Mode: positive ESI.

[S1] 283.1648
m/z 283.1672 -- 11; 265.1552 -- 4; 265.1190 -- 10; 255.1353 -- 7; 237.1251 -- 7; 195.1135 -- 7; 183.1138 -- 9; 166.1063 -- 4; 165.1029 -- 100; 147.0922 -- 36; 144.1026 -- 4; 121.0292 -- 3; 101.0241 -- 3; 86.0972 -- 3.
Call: Ion formula probably C14H23N2O4+. Retention time: 460 s.

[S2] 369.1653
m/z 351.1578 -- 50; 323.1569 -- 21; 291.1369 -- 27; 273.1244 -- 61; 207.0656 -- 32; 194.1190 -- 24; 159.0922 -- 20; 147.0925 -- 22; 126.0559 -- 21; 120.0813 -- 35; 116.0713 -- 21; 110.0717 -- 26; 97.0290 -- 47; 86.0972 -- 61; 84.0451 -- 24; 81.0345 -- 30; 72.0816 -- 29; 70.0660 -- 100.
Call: Ion formula probably C17H25N2O7+. This ion alone may not settle the call. Retention time: 461 s.

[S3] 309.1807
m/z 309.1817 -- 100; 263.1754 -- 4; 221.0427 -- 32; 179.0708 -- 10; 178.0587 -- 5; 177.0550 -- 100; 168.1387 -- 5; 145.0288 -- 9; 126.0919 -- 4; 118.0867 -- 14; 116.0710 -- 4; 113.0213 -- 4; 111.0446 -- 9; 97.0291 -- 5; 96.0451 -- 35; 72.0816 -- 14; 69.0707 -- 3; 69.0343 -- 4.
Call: Main product ions: 177.0550 C10H9O3+, 118.0867 C5H12NO2+, 96.0451 C5H6NO+, 72.0816 C4H10N+. Composition C16H25N2O4+; not identified further. Retention time: 461 s.

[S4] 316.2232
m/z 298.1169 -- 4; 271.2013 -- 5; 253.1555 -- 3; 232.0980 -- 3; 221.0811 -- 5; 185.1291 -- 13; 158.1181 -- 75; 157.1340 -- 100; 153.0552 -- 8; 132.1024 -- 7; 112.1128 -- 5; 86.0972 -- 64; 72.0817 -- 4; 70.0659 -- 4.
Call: Fragments: 185.1291 C9H17N2O2+, 158.1181 C8H16NO2+, 157.1340 C8H17N2O+, 153.0552 C8H9O3+, 132.1024 C6H14NO2+, 86.0972 C5H12N+. Likely formula C15H29N3O4 ([M+H]+, ion C15H30N3O4+). Retention time: 461 s.

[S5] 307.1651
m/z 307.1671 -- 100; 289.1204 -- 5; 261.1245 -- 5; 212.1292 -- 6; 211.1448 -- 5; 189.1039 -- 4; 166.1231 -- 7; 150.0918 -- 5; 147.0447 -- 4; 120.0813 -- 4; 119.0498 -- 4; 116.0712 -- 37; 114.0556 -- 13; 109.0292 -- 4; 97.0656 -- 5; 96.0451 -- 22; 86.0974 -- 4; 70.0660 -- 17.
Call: Fragment formulas: 116.0712 C5H10NO2+, 96.0451 C5H6NO+. Composition C16H23N2O4+; not identified further. Class: Carboxylic acids and derivatives. Retention time: 461 s.

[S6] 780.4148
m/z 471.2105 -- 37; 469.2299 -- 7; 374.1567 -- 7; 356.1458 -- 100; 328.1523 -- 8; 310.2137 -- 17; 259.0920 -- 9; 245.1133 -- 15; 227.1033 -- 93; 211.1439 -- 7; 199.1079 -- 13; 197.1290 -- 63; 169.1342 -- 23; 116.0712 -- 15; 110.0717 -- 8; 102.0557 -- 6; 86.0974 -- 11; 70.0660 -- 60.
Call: Fragment formulas: 471.2105 C20H31N4O9+, 310.2137 C16H28N3O3+, 227.1033 C10H15N2O4+, 197.1290 C10H17N2O2+, 169.1342 C9H17N2O+, 70.0660 C4H8N+. Likely formula C36H57N7O12 ([M+H]+, ion C36H58N7O12+). Class: Polypeptides. Retention time: 461 s.

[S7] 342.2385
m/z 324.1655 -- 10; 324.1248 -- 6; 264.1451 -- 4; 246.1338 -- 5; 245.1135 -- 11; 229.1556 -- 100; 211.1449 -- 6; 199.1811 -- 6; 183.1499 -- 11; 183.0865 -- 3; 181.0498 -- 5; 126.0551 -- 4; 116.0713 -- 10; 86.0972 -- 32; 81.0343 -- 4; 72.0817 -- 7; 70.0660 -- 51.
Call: Assigned ions: 229.1556 C11H21N2O3+, 183.1499 C10H19N2O+, 116.0713 C5H10NO2+, 86.0972 C5H12N+, 72.0817 C4H10N+, 70.0660 C4H8N+. Formula C17H31N3O4, ion [M+H]+. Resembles diprotin A (CCC(C)C(N)C(=O)N1CCCC1C(=O)NC(C(=O)O)C(C)CC) but not peak for peak; possibly an isomer. Belongs to Organic acids and derivatives > Carboxylic acids and derivatives. Retention time: 462 s.

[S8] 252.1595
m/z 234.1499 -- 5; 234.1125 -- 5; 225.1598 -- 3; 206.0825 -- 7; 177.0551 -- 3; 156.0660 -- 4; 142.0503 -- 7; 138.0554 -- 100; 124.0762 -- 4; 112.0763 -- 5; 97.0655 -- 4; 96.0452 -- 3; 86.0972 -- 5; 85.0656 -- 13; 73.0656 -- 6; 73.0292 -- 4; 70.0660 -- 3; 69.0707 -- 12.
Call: Assigned ions: 142.0503 C6H8NO3+, 138.0554 C7H8NO2+, 86.0972 C5H12N+, 85.0656 C5H9O+, 73.0656 C4H9O+, 69.0707 C5H9+. Likely formula C14H21NO3 ([M+H]+, ion C14H22NO3+). Retention time: 462 s.

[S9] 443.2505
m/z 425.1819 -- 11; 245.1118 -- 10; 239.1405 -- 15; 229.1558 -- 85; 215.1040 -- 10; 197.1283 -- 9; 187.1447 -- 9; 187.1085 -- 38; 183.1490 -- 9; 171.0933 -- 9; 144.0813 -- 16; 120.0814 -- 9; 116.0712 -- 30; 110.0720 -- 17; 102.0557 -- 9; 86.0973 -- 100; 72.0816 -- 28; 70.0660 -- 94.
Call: Fragment formulas: 229.1558 C11H21N2O3+, 187.1085 C8H15N2O3+, 116.0712 C5H10NO2+, 86.0973 C5H12N+, 72.0816 C4H10N+, 70.0660 C4H8N+. Likely formula C20H34N4O7 ([M+H]+, ion C20H35N4O7+). Retention time: 462 s.

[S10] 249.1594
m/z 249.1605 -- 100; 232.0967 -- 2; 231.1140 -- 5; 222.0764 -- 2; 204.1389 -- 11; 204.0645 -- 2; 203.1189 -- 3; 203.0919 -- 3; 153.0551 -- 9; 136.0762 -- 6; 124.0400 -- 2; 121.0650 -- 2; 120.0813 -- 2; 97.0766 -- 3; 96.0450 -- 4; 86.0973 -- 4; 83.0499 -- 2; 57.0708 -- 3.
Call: Composition C14H21N2O2+; not identified further. This ion alone may not settle the call. Retention time: 462 s.

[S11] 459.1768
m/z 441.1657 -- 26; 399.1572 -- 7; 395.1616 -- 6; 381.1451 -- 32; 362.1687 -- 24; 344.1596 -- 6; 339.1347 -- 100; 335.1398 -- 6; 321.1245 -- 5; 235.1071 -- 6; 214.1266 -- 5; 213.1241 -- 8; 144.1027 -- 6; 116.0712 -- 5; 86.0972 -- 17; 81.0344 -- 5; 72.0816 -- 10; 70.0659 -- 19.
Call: Fragment formulas: 381.1451 C21H21N2O5+, 339.1347 C19H19N2O4+, 70.0659 C4H8N+. Likely formula C23H26N2O8 ([M+H]+, ion C23H27N2O8+). Retention time: 462 s.

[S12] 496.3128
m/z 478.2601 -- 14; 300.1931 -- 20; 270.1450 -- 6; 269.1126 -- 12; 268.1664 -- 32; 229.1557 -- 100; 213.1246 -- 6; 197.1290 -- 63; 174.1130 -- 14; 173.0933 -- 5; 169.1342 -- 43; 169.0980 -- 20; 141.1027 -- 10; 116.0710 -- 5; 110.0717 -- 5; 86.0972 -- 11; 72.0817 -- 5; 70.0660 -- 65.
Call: Peaks explained: 229.1557 C11H21N2O3+, 197.1290 C10H17N2O2+, 169.1342 C9H17N2O+, 70.0660 C4H8N+. Likely formula C24H41N5O6 ([M+H]+, ion C24H42N5O6+). Class: Polypeptides. Retention time: 463 s.

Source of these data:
Source given for the study: cereal vinegar sediment (food)
Acquired on: Q Exactive HF-X
Preparation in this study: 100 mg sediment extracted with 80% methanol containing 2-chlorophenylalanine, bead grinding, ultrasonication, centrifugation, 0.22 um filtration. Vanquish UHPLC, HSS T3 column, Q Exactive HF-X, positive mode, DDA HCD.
Run details: method: positive mode, HSS T3, Q Exactive HF-X; material: cereal vinegar sediment; extract: 80% methanol
Data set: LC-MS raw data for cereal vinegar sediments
Keywords: cereal vinegar sediment, LC-MS
